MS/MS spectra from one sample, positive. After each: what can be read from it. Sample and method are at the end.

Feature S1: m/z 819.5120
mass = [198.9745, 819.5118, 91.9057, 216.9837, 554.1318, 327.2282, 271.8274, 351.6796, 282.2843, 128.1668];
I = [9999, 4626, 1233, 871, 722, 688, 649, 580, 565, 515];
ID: No annotation. It comes off at 824 s.

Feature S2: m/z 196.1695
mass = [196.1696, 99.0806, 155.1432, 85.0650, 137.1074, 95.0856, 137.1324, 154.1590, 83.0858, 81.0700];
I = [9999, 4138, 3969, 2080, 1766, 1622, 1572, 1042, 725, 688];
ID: The ion is C12H22NO+. Estimated probability 0.93. It comes off at 823 s.
Assigned peaks: 81.0700 = C6H9+; 83.0858 = C6H11+; 85.0650 = C5H9O+; 95.0856 = C7H11+; 99.0806 = C6H11O+; 137.1324 = C10H17+; 154.1590 = C10H20N+; 155.1432 = C10H19O+; 196.1696 = C12H22NO+ precursor

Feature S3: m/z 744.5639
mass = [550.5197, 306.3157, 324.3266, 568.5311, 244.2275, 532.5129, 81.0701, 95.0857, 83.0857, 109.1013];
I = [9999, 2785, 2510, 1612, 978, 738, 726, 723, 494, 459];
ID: Likely formula C41H77NO10 ([M+H]+, ion C41H78NO10+). Estimated probability 0.93. It comes off at 566 s.
Assigned peaks: 81.0701 = C6H9+; 83.0857 = C6H11+; 95.0857 = C7H11+; 109.1013 = C8H13+; 244.2275 = C14H30NO2+; 306.3157 = C21H40N+; 324.3266 = C21H42NO+; 550.5197 = C35H68NO3+; 568.5311 = C35H70NO4+
Structure candidates for C41H77NO10 [M+H]+, most likely first: CCCCCCCCCCCCC(O)C(=O)NC(COC1OC(C(=O)O)C(O)C(O)C1O)C(O)CCCCCCCCCC1CC1CCCCCC (30%); none of these (70%)

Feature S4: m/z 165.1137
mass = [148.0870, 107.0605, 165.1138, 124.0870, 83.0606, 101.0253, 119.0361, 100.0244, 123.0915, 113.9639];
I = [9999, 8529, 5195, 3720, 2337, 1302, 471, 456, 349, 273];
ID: The ion is C8H13N4+. Estimated probability 1.00. It comes off at 825 s.
Assigned peaks: 83.0606 = C4H7N2+; 107.0605 = C6H7N2+; 124.0870 = C6H10N3+; 148.0870 = C8H10N3+; 165.1138 = C8H13N4+ precursor

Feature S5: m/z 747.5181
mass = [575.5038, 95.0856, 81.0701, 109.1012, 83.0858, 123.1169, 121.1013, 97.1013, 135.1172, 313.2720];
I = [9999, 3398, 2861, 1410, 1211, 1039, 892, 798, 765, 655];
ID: Likely formula C40H75O10P ([M+H]+, ion C40H76O10P+). Class: Glycerophospholipids. Estimated probability 0.94. It comes off at 476 s.
Assigned peaks: 81.0701 = C6H9+; 83.0858 = C6H11+; 95.0856 = C7H11+; 97.1013 = C7H13+; 109.1012 = C8H13+; 121.1013 = C9H13+; 123.1169 = C9H15+; 135.1172 = C10H15+; 575.5038 = C37H67O4+

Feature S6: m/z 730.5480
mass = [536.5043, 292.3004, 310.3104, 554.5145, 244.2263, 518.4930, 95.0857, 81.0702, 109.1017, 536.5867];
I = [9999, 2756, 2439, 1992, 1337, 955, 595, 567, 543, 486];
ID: Likely formula C40H75NO10 ([M+H]+, ion C40H76NO10+). Class: Sphingolipids. Estimated probability 0.97. It comes off at 533 s.
Assigned peaks: 81.0702 = C6H9+; 95.0857 = C7H11+; 109.1017 = C8H13+; 292.3004 = C20H38N+; 310.3104 = C20H40NO+; 518.4930 = C34H64NO2+; 536.5043 = C34H66NO3+; 554.5145 = C34H68NO4+
Structure candidates for C40H75NO10 [M+H]+, most likely first: CCCCCCC=CCCCCCCCCCC(O)C(COC1OC(C(=O)O)C(O)C(O)C1O)NC(=O)C(O)CCCCCCCCCCCC (45%); none of these (55%)

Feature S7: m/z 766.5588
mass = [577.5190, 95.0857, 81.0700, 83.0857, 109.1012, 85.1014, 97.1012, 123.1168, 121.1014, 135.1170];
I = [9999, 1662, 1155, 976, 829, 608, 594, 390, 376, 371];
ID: [M+NH4]+ of PG 34:1, C40H77O10P (rule-based lipid annotation). Sum composition; the individual chains are not resolved. It comes off at 822 s.
Assigned peaks: 81.0700 = C6H9+; 83.0857 = C6H11+; 85.1014 = C6H13+; 95.0857 = C7H11+; 97.1012 = C7H13+; 109.1012 = C8H13+; 577.5190 = C37H69O4+

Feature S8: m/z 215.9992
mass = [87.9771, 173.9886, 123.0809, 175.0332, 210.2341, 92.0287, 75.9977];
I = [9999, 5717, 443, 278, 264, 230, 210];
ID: Not annotated. It comes off at 761 s.

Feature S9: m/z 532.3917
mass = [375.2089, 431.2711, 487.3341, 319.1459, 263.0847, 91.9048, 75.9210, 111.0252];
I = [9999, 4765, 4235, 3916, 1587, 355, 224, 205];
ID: The ion is C32H55NO3P+. Class: Benzene and substituted derivatives. Estimated probability 0.98. It comes off at 566 s.
Assigned peaks: 319.1459 = C18H24O3P+; 375.2089 = C22H32O3P+; 431.2711 = C26H40O3P+; 487.3341 = C30H48O3P+

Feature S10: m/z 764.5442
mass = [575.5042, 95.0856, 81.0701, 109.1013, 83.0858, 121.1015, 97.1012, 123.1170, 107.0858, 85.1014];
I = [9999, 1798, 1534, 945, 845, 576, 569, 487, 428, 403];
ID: Fragments are those of a phosphatidylglycerol (or its isomer BMP). Mass fits PG 34:2, C40H75O10P, as [M+NH4]+. Sum composition; the individual chains are not resolved. It comes off at 470 s.
Assigned peaks: 81.0701 = C6H9+; 83.0858 = C6H11+; 85.1014 = C6H13+; 95.0856 = C7H11+; 97.1012 = C7H13+; 107.0858 = C8H11+; 109.1013 = C8H13+; 121.1015 = C9H13+; 123.1170 = C9H15+; 575.5042 = C37H67O4+

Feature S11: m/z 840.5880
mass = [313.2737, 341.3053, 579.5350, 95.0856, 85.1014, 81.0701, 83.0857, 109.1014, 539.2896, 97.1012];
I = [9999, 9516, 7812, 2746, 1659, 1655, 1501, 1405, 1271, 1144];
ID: sulfoquinovosyldiacylglycerol; SQDG 16:0_18:0; C43H82O12S; [M+NH4]+. Branching and the place of the chain on the backbone are not determined. It comes off at 465 s.
Assigned peaks: 81.0701 = C6H9+; 83.0857 = C6H11+; 85.1014 = C6H13+; 95.0856 = C7H11+; 97.1012 = C7H13+; 109.1014 = C8H13+; 313.2737 = C19H37O3+; 341.3053 = C21H41O3+; 539.2896 = C25H47O10S+; 579.5350 = C37H71O4+

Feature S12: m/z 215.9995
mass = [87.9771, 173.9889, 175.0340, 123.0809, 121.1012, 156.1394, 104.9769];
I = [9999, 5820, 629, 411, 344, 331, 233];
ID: Unassigned. It comes off at 732 s.

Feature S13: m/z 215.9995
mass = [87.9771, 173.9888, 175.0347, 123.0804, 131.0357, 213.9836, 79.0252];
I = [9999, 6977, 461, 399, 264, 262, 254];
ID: No annotation. It comes off at 744 s.

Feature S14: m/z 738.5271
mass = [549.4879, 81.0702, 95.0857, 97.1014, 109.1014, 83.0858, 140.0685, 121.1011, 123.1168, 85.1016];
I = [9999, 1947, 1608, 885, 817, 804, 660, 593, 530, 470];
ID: phosphatidylglycerol (or its isomer BMP); PG 32:1; C38H73O10P; [M+NH4]+. Sum composition; the individual chains are not resolved. It comes off at 455 s.
Assigned peaks: 81.0702 = C6H9+; 83.0858 = C6H11+; 85.1016 = C6H13+; 95.0857 = C7H11+; 97.1014 = C7H13+; 109.1014 = C8H13+; 121.1011 = C9H13+; 123.1168 = C9H15+; 549.4879 = C35H65O4+

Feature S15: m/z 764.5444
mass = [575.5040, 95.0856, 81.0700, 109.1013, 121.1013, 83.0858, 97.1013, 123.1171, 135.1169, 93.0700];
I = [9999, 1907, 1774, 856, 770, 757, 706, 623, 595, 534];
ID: Lipid: PG 34:2 (C40H75O10P, [M+NH4]+). It comes off at 438 s.
Assigned peaks: 81.0700 = C6H9+; 83.0858 = C6H11+; 93.0700 = C7H9+; 95.0856 = C7H11+; 97.1013 = C7H13+; 109.1013 = C8H13+; 121.1013 = C9H13+; 123.1171 = C9H15+; 135.1169 = C10H15+; 575.5040 = C37H67O4+

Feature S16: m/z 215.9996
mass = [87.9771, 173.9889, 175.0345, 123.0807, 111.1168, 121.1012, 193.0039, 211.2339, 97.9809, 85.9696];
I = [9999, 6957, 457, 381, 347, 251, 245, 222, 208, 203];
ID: Not annotated. It comes off at 805 s.

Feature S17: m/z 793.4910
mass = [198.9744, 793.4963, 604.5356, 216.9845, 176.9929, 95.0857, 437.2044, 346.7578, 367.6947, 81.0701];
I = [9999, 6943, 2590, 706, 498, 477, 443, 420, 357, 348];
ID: No annotation. It comes off at 824 s.

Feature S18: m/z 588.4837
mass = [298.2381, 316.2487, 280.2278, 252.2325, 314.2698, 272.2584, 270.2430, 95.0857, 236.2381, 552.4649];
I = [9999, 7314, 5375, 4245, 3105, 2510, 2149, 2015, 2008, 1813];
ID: Likely formula C33H65NO7 ([M+H]+, ion C33H66NO7+). Estimated probability 0.97. It comes off at 575 s.
Assigned peaks: 95.0857 = C7H11+; 236.2381 = C16H30N+; 252.2325 = C16H30NO+; 270.2430 = C16H32NO2+; 272.2584 = C16H34NO2+; 280.2278 = C17H30NO2+; 298.2381 = C17H32NO3+; 314.2698 = C18H36NO3+; 316.2487 = C17H34NO4+

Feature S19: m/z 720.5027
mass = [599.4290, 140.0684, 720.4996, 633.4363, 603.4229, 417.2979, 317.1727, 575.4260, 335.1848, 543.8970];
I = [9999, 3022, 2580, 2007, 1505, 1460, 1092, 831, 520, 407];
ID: No annotation. It comes off at 456 s.

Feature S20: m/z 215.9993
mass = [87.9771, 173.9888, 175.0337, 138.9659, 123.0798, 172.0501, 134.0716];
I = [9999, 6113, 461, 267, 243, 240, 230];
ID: No annotation. It comes off at 768 s.

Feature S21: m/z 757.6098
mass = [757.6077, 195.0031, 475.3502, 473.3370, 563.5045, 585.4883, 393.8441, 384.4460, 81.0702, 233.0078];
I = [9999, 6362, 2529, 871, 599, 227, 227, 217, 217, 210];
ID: No confident match or formula. It comes off at 580 s.

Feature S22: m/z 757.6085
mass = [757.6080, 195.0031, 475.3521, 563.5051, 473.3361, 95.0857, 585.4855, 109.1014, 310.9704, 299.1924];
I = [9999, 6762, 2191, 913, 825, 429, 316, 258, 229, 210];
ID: No annotation. It comes off at 575 s.

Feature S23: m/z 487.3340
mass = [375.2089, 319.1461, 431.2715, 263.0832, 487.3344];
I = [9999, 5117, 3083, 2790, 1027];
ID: Likely formula C30H47O3P ([M+H]+, ion C30H48O3P+). Estimated probability 0.98. It comes off at 565 s.
Assigned peaks: 263.0832 = C14H16O3P+; 319.1461 = C18H24O3P+; 375.2089 = C22H32O3P+; 431.2715 = C26H40O3P+; 487.3344 = C30H48O3P+ precursor
Structure candidates for C30H47O3P [M+H]+, most likely first: CCP(=O)(Oc1ccc(C(C)(C)C)cc1C(C)(C)C)Oc1ccc(C(C)(C)C)cc1C(C)(C)C (in silico) (8%); bis(2,4-ditert-butyl-6-methylphenyl) hydrogen phosphite, Cc1cc(C(C)(C)C)cc(C(C)(C)C)c1OP(O)Oc1c(C)cc(C(C)(C)C)cc1C(C)(C)C (6%); bis(2,4-ditert-butylphenyl) ethyl phosphite, CCOP(Oc1ccc(C(C)(C)C)cc1C(C)(C)C)Oc1ccc(C(C)(C)C)cc1C(C)(C)C (4%); bis(2,6-ditert-butyl-4-methylphenyl) hydrogen phosphite, Cc1cc(C(C)(C)C)c(OP(O)Oc2c(C(C)(C)C)cc(C)cc2C(C)(C)C)c(C(C)(C)C)c1 (4%); none of these (78%)

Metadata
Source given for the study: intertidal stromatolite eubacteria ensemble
Mass spectrometer: Q Exactive
Preparation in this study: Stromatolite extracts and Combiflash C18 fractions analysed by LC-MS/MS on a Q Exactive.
Setting: intertidal pool
Title: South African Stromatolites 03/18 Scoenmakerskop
